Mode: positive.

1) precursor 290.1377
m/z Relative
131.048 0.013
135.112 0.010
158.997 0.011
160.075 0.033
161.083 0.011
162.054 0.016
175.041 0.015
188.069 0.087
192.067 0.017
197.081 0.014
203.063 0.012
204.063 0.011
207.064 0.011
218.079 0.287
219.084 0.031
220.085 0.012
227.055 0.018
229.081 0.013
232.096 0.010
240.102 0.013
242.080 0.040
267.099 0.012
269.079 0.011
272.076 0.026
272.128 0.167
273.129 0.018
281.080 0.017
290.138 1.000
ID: C16H20NO4+; most likely C16H19NO4 as [M+H]+. No structure assigned. Confidence 0.87. RT = 131 s.
Peaks:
- 131.048: C9H7O+
- 160.075: C10H10NO+
- 162.054: C9H8NO2+
- 188.069: C11H10NO2+
- 192.067: C10H10NO3+ (C6H10O lost)
- 197.081: C10H13O4+ (C6H7N lost)
- 218.079: C12H12NO3+ (C4H8O lost)
- 240.102: C15H14NO2+ (CH6O2 lost)
- 242.080: C14H12NO3+ (C2H8O lost)
- 272.128: C16H18NO3+ (H2O lost)
- 290.138: C16H20NO4+ precursor
Structure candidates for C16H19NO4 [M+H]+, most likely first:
- Balfourodine, COc1cccc2c(=O)c3c(n(C)c12)OC(C(C)(C)O)C3 (0.12)
- COc1cccc2c3c(c(=O)n(C)c12)CC(C(C)(C)O)O3 (0.12)
- COc1c2c(nc3c(OC)cccc13)OC(C)(C)C(O)C2 (0.07)
- COc1c2c(nc3c(OC)cccc13)OC(C(C)(C)O)C2 (0.04)
- not listed (0.65)

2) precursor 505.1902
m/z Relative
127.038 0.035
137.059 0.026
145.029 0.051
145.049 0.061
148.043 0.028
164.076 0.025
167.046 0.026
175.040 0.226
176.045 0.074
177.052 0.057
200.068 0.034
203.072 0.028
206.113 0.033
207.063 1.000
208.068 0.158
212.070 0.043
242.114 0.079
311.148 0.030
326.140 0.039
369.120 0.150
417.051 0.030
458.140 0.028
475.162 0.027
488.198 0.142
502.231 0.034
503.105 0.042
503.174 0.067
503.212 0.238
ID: C22H33O13+; most likely C22H32O13 as [M+H]+. No structure assigned. Confidence 0.92. RT = 131 s.
Peaks:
- 145.029: C9H5O2+
- 145.049: C6H9O4+
- 175.040: C10H7O3+
- 207.063: C11H11O4+
- 369.120: C17H21O9+
Structure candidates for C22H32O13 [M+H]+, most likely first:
- COc1cc(C=CC(=O)OCC2OC(OCC(O)C(C)(O)CO)C(O)C(O)C2O)cc(OC)c1O (0.24)
- COc1cc(C=CC(=O)OCC2OC(OCC(C)(O)C(O)CO)C(O)C(O)C2O)cc(OC)c1O (0.10)
- not listed (0.66)

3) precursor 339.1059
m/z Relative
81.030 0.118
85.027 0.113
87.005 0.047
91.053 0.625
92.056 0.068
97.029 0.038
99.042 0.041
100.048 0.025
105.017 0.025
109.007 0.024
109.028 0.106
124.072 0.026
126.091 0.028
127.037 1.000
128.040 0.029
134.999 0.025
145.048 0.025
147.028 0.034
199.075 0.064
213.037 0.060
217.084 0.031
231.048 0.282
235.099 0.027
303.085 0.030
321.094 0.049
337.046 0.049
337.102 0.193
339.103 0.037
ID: Composition C16H19O8+; not identified further. Confidence 0.95. RT = 136 s.
Peaks:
- 85.027: C4H5O2+
- 91.053: C7H7+
- 109.028: C6H5O2+
- 127.037: C6H7O3+
- 199.075: C13H11O2+
- 213.037: C9H9O6+
- 231.048: C9H11O7+
- 321.094: C16H17O7+ (H2O lost)
- 339.103: C16H19O8+ precursor
Structure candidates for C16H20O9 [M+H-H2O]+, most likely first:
- O=C(O)CC(=O)OCC1OC(OCc2ccccc2)C(O)C(O)C1O (0.30)
- not listed (0.70)

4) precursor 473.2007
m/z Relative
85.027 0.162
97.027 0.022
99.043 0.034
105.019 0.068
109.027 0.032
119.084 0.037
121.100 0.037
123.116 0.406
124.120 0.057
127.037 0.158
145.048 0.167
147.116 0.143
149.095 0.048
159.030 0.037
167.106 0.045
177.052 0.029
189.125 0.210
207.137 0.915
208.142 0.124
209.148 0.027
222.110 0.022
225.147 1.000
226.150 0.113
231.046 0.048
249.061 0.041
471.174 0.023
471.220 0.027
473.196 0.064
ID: Composition C22H33O11+; not identified further. Confidence 0.99. RT = 137 s.
Peaks:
- 85.027: C4H5O2+
- 105.019: C3H5O4+
- 123.116: C9H15+
- 145.048: C6H9O4+
- 147.116: C11H15+
- 149.095: C10H13O+
- 167.106: C10H15O2+
- 207.137: C13H19O2+
- 225.147: C13H21O3+
- 249.061: C9H13O8+
- 473.196: C22H33O11+ precursor

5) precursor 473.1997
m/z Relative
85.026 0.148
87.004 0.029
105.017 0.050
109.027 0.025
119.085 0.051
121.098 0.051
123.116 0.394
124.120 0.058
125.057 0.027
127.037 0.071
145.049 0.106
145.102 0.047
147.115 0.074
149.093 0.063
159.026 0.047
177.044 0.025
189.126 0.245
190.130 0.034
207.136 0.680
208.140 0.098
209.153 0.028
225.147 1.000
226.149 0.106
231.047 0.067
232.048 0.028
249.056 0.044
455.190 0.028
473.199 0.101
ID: Composition C22H33O11+; not identified further. Confidence 0.99. RT = 137 s.
Peaks:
- 119.085: C9H11+
- 123.116: C9H15+
- 127.037: C6H7O3+
- 145.049: C6H9O4+
- 145.102: C11H13+
- 147.115: C11H15+
- 189.126: C13H17O+
- 207.136: C13H19O2+
- 225.147: C13H21O3+
- 249.056: C16H9O3+
- 473.199: C22H33O11+ precursor

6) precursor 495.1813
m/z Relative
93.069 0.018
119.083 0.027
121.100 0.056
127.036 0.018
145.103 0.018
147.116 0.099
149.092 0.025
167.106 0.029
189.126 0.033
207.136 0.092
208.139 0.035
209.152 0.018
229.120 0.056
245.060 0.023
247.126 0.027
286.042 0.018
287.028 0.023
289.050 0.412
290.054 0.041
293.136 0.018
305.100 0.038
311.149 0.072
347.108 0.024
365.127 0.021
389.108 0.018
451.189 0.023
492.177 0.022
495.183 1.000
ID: C22H32NaO11+; most likely C22H32O11 as [M+Na]+. No structure assigned. Confidence 0.95. RT = 137 s.
Peaks:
- 93.069: C7H9+
- 127.036: C4H8NaO3+
- 147.116: C11H15+
- 149.092: C8H14NaO+
- 229.120: C13H18NaO2+
- 245.060: C17H9O2+
- 289.050: C9H14NaO9+
- 347.108: C16H20NaO7+
- 451.189: C21H32NaO9+ (CO2 lost)
- 495.183: C22H32NaO11+ precursor

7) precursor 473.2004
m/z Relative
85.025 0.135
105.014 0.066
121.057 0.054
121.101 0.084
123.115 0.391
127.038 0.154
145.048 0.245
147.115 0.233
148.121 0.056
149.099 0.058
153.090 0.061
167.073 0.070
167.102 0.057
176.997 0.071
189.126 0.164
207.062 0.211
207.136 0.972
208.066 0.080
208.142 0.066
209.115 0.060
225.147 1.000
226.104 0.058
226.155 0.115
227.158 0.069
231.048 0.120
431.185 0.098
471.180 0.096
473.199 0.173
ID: C22H33O11+; most likely C22H32O11 as [M+H]+. No structure assigned. Confidence 0.92. RT = 139 s.
Peaks:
- 121.101: C9H13+
- 123.115: C9H15+
- 127.038: C6H7O3+
- 145.048: C6H9O4+
- 153.090: C9H13O2+
- 189.126: C13H17O+
- 207.136: C13H19O2+
- 225.147: C13H21O3+
- 231.048: C9H11O7+
- 473.199: C22H33O11+ precursor

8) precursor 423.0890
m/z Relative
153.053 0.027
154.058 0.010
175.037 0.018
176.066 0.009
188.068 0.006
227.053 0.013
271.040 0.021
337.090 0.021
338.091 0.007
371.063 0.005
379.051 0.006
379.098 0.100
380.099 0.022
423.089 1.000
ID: C17H20NaO11+; most likely C17H20O11 as [M+Na]+. No structure assigned. Confidence 0.94. RT = 153 s.
Peaks:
- 153.053: C6H10NaO3+
- 175.037: C8H8NaO3+
- 271.040: C9H12NaO8+
- 337.090: C14H18NaO8+ (C3H2O3 lost)
- 371.063: C15H15O11+ (C2H5Na lost)
- 379.098: C16H20NaO9+ (CO2 lost)
- 423.089: C17H20NaO11+ precursor
Structure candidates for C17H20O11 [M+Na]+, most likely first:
- COC(=O)c1ccccc1OC1OC(COC(=O)CC(=O)O)C(O)C(O)C1O (in silico) (0.21)
- not listed (0.79)

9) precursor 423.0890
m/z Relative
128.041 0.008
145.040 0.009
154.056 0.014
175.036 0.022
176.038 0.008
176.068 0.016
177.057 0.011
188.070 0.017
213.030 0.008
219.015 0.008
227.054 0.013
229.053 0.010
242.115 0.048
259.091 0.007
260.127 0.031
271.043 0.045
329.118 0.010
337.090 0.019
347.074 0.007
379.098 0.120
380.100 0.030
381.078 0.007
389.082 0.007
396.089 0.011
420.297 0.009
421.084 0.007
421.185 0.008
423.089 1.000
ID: C17H20NaO11+; most likely C17H20O11 as [M+Na]+. No structure assigned. Confidence 0.93. RT = 154 s.
Peaks:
- 175.036: C8H8NaO3+
- 219.015: C7H7O8+
- 337.090: C14H18NaO8+ (C3H2O3 lost)
- 379.098: C16H20NaO9+ (CO2 lost)
- 381.078: C15H18NaO10+ (C2H2O lost)
- 423.089: C17H20NaO11+ precursor

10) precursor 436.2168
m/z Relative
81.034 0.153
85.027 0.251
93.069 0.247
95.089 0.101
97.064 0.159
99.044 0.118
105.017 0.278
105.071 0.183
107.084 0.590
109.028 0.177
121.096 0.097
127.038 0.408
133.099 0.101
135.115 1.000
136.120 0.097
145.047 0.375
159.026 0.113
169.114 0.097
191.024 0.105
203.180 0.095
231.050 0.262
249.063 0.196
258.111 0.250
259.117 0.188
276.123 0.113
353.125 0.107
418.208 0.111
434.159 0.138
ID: C19H34NO10+; most likely C19H30O10 as [M+NH4]+. No structure assigned. Confidence 0.98. RT = 160 s.
Peaks:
- 81.034: C5H5O+
- 93.069: C7H9+
- 97.064: C6H9O+
- 99.044: C5H7O2+
- 105.017: C3H5O4+
- 105.071: C8H9+
- 109.028: C6H5O2+
- 127.038: C6H7O3+
- 135.115: C10H15+
- 203.180: C15H23+
- 231.050: C9H11O7+
- 259.117: C12H19O6+
- 418.208: C19H32NO9+ (H2O lost)
Structure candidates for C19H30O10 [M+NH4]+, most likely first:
- CC(C)C1=CC(OC2OC(COC(=O)CC(=O)O)C(O)C(O)C2O)C(C)(O)CC1 (0.21)
- not listed (0.79)

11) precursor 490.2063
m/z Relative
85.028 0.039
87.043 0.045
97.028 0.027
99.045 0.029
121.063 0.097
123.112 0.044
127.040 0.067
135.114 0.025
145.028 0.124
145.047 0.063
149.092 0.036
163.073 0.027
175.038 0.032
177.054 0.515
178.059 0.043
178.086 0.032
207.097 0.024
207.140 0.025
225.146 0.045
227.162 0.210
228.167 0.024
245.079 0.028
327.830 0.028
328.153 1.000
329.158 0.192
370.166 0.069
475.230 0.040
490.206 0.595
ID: C25H32NO9+; most likely C25H31NO9 as [M+H]+. No structure assigned. Confidence 0.94. RT = 166 s.
Peaks:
- 87.043: C4H7O2+
- 127.040: C6H7O3+
- 145.028: C9H5O2+
- 177.054: C10H9O3+
- 225.146: C13H21O3+
- 328.153: C19H22NO4+
- 370.166: C21H24NO5+
- 490.206: C25H32NO9+ precursor

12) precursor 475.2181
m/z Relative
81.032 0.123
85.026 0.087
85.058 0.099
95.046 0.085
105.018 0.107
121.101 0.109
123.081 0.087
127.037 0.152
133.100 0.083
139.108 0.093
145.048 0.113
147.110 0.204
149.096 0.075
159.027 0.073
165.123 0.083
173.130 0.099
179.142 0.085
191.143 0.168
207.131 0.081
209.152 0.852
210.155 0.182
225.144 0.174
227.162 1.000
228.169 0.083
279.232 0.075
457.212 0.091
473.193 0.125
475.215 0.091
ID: Composition C22H35O11+; not identified further. Confidence 0.92. RT = 180 s.
Peaks:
- 105.018: C3H5O4+
- 121.101: C9H13+
- 123.081: C8H11O+
- 133.100: C10H13+
- 145.048: C6H9O4+
- 149.096: C10H13O+
- 179.142: C12H19O+
- 191.143: C13H19O+
- 209.152: C13H21O2+
- 227.162: C13H23O3+
- 279.232: C18H31O2+
- 475.215: C22H35O11+ precursor

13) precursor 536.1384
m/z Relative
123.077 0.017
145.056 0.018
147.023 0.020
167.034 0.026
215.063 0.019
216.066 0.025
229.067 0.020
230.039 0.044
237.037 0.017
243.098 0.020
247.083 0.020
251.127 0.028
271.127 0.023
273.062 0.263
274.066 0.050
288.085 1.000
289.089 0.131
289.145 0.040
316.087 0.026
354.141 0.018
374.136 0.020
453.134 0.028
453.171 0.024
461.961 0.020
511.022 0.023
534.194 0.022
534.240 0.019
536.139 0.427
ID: Composition C24H26NO13+; not identified further. Confidence 0.95. RT = 217 s.
Peaks:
- 288.085: C15H14NO5+
- 536.139: C24H26NO13+ precursor

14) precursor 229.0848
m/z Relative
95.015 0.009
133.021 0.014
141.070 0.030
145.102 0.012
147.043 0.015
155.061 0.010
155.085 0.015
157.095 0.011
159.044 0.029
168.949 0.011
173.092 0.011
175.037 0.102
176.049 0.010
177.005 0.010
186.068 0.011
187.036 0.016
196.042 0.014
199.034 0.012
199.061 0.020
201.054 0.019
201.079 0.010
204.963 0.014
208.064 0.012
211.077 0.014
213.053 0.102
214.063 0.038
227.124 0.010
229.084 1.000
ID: Tentative composition C14H13O3+. Confidence 0.86. RT = 241 s.
Peaks:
- 141.070: C11H9+ (C3H4O3 lost)
- 145.102: C11H13+ (C3O3 lost)
- 147.043: C9H7O2+ (C5H6O lost)
- 155.085: C12H11+ (C2H2O3 lost)
- 159.044: C10H7O2+ (C4H6O lost)
- 175.037: C10H7O3+ (C4H6 lost)
- 201.054: C12H9O3+ (C2H4 lost)
- 211.077: C14H11O2+ (H2O lost)
- 213.053: C13H9O3+ (CH4 lost)
- 229.084: C14H13O3+ precursor

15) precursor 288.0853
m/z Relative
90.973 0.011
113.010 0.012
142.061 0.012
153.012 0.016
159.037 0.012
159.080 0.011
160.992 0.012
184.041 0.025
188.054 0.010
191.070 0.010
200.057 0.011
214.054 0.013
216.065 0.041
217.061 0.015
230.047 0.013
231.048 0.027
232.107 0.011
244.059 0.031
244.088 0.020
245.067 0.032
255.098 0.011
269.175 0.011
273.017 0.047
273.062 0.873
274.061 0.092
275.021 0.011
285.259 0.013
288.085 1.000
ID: C15H14NO5+; most likely C15H13NO5 as [M+H]+. No structure assigned. Confidence 0.97. RT = 253 s.
Peaks:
- 216.065: C12H10NO3+ (C3H4O2 lost)
- 288.085: C15H14NO5+ precursor

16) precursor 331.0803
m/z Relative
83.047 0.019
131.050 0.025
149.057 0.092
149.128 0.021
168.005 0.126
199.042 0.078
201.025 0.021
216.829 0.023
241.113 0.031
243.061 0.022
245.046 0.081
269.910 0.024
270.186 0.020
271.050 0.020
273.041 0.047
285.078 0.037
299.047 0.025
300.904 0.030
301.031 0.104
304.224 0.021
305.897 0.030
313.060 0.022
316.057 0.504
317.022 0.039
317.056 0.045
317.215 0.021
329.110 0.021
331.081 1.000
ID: Composition C17H15O7+; not identified further. Confidence 0.99. RT = 254 s.
Peaks:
- 131.050: C9H7O+
- 245.046: C13H9O5+ (C4H6O2 lost)
- 273.041: C14H9O6+ (C3H6O lost)
- 285.078: C16H13O5+ (CH2O2 lost)
- 301.031: C15H9O7+ (C2H6 lost)
- 331.081: C17H15O7+ precursor

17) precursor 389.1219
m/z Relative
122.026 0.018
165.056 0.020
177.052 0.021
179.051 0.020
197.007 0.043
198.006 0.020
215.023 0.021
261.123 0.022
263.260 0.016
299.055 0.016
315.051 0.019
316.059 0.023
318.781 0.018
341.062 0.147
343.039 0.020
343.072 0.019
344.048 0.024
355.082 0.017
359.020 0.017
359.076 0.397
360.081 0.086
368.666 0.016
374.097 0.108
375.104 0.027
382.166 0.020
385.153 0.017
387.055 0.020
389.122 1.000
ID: 5-Demethylnobiletin, COc1ccc(-c2cc(=O)c3c(O)c(OC)c(OC)c(OC)c3o2)cc1OC or a close isomer (C20H20O8, [M+H]+). Likely class: Flavonoids. Confidence 0.93. RT = 265 s.
Peaks:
- 165.056: C9H9O3+
- 197.007: C8H5O6+
- 315.051: C16H11O7+ (C4H10O lost)
- 341.062: C18H13O7+ (C2H8O lost)
- 355.082: C19H15O7+ (CH6O lost)
- 359.076: C18H15O8+ (C2H6 lost)
- 375.104: C19H19O8+ (CH2 lost)
- 389.122: C20H21O8+ precursor
Structure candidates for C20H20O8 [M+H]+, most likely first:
- 5-Demethylnobiletin, COc1ccc(-c2cc(=O)c3c(O)c(OC)c(OC)c(OC)c3o2)cc1OC (0.23)
- UNII-8YB4C23QVN, COc1ccc(-c2cc(=O)c3c(OC)c(OC)c(O)c(OC)c3o2)cc1OC (0.07)
- not listed (0.70)

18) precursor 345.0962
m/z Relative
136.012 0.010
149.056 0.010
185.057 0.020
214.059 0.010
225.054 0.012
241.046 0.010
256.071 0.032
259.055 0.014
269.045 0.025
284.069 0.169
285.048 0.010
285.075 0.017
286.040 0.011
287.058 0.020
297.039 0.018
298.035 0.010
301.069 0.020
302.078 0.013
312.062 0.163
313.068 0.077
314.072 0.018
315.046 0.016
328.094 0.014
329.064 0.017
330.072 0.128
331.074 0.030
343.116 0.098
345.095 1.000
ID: C18H17O7+; most likely C18H16O7 as [M+H]+. No structure assigned. Confidence 0.98. RT = 294 s.
Peaks:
- 225.054: C14H9O3+
- 269.045: C15H9O5+ (C3H8O2 lost)
- 297.039: C16H9O6+ (C2H8O lost)
- 301.069: C16H13O6+ (C2H4O lost)
- 329.064: C17H13O7+ (CH4 lost)
- 345.095: C18H17O7+ precursor
Structure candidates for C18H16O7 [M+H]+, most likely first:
- Cirsilineol, COc1cc(-c2cc(=O)c3c(O)c(OC)c(OC)cc3o2)ccc1O (0.50)
- Eupatorin, COc1ccc(-c2cc(=O)c3c(O)c(OC)c(OC)cc3o2)cc1O (0.31)
- not listed (0.19)

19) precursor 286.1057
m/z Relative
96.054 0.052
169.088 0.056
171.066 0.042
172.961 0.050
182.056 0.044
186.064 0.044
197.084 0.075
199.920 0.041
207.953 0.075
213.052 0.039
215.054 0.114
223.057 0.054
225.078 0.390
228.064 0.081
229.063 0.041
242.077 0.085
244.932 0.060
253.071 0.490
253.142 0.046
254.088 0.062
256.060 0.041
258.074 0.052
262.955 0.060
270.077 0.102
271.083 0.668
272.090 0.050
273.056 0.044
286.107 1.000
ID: C16H16NO4+; most likely C16H15NO4 as [M+H]+. No structure assigned. Confidence 0.95. RT = 297 s.
Peaks:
- 171.066: C8H11O4+
- 228.064: C13H10NO3+ (C3H6O lost)
- 256.060: C14H10NO4+ (C2H6 lost)
- 258.074: C14H12NO4+ (C2H4 lost)
- 270.077: C15H12NO4+ (CH4 lost)
- 272.090: C15H14NO4+ (CH2 lost)
- 286.107: C16H16NO4+ precursor
Structure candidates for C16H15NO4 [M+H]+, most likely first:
- Arborinine, COc1cc2c(c(O)c1OC)c(=O)c1ccccc1n2C (0.12)
- 2-hydroxy-1,3-dimethoxy-10-methylacridin-9-one, COc1cc2c(c(OC)c1O)c(=O)c1ccccc1n2C (0.03)
- not listed (0.85)

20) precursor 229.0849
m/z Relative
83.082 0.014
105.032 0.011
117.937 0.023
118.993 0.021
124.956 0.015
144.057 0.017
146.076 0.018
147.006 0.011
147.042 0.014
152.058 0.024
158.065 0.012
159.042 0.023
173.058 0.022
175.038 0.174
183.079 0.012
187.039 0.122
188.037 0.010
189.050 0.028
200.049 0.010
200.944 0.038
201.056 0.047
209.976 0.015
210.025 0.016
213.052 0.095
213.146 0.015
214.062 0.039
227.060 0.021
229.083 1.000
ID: Composition C14H13O3+; not identified further. Confidence 0.96. RT = 349 s.
Peaks:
- 105.032: C7H5O+
- 159.042: C10H7O2+ (C4H6O lost)
- 173.058: C11H9O2+ (C3H4O lost)
- 175.038: C10H7O3+ (C4H6 lost)
- 183.079: C13H11O+ (CH2O2 lost)
- 187.039: C11H7O3+ (C3H6 lost)
- 229.083: C14H13O3+ precursor
Structure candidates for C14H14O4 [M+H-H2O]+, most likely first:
- Marmesin, CC(C)(O)C1Cc2cc3ccc(=O)oc3cc2O1 (0.10)
- Aegelinol, CC1(C)Oc2cc3oc(=O)ccc3cc2CC1O (0.07)
- CC1(C)Oc2ccc3ccc(=O)oc3c2CC1O (0.04)
- not listed (0.79)

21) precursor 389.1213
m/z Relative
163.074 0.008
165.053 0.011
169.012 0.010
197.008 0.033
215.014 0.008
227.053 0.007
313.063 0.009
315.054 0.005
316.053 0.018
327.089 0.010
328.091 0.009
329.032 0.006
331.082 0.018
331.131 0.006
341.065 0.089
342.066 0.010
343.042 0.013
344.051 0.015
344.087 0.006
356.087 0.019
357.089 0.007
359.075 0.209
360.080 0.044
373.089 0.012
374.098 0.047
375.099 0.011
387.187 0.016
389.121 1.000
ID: Neutral formula C20H20O8 ([M+H]+); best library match 5-Demethylnobiletin, SMILES COc1ccc(-c2cc(=O)c3c(O)c(OC)c(OC)c(OC)c3o2)cc1OC. A positional isomer or stereoisomer could give the same spectrum. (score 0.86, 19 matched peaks). RT = 360 s.
Peaks:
- 163.074: C10H11O2+
- 169.012: C7H5O5+
- 197.008: C8H5O6+
- 227.053: C10H11O6+
- 327.089: C18H15O6+ (C2H6O2 lost)
- 331.082: C17H15O7+ (C3H6O lost)
- 341.065: C18H13O7+ (C2H8O lost)
- 359.075: C18H15O8+ (C2H6 lost)
- 373.089: C19H17O8+ (CH4 lost)
- 389.121: C20H21O8+ precursor

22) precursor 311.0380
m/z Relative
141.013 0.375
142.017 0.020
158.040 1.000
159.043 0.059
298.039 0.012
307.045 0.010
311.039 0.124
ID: Best structure, with high confidence: Diflubenzuron, O=C(NC(=O)c1c(F)cccc1F)Nc1ccc(Cl)cc1 (C14H9ClF2N2O2, [M+H]+). Confidence 0.93. RT = 370 s.
Structure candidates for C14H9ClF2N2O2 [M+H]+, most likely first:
- Diflubenzuron, O=C(NC(=O)c1c(F)cccc1F)Nc1ccc(Cl)cc1 (0.93)
- not listed (0.07)

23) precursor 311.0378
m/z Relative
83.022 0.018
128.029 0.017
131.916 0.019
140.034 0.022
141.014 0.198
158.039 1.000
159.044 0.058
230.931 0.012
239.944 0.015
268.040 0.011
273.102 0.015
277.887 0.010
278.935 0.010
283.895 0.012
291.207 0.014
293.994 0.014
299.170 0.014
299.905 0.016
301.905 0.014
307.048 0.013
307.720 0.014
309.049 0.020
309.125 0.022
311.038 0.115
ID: Best structure, with high confidence: Diflubenzuron, O=C(NC(=O)c1c(F)cccc1F)Nc1ccc(Cl)cc1 (C14H9ClF2N2O2, [M+H]+). Confidence 0.91. RT = 372 s.
Peaks:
- 158.039: C10H5FN+
- 311.038: C14H10ClF2N2O2+ precursor
Structure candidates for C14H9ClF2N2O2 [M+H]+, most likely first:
- Diflubenzuron, O=C(NC(=O)c1c(F)cccc1F)Nc1ccc(Cl)cc1 (0.91)
- not listed (0.09)

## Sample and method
Sample origin: Citrus sinensis
Mass spectrometer: maXis 4G
Preparation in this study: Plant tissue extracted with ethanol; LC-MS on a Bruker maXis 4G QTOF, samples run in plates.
Health: Sick
Material: Leaf
Hlb disease rating: 3.5
Strain: Parson Brown
Genotype: rootstock: Sour Orange
Dataset: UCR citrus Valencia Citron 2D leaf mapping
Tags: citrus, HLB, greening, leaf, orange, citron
